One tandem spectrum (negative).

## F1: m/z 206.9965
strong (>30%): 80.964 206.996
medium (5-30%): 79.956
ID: Likely formula C6H8O6S ([M-H]-, ion C6H7O6S-). RT 0.9 min. Energy setting: 57.
Chance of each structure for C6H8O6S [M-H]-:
2-(2,5-dioxooxolan-3-yl)ethanesulfonic acid, O=C1CC(CCS(=O)(=O)O)C(=O)O1: 10%
furaneol sulfate, CC1=C(OS(=O)(=O)O)C(=O)C(C)O1: 5%
hydroxy-[5-(hydroxymethyl)furan-2-yl]methanesulfonic acid, O=S(=O)(O)C(O)c1ccc(CO)o1: 4%
something else: 81%
Peak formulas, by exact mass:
80.964 = HO3S-
206.996 = C6H7O6S- (precursor)

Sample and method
Instrument: Thermo Q Exactive HF hybrid Orbitrap
Study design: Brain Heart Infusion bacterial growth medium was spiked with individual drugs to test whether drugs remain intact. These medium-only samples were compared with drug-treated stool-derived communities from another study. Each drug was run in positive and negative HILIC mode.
Run details: treatment: Dexchlorpheniraminemaleate; medium: Brain Heart Infusion; run type: medium control; material: bacterial growth medium; dose: 20 µM
Data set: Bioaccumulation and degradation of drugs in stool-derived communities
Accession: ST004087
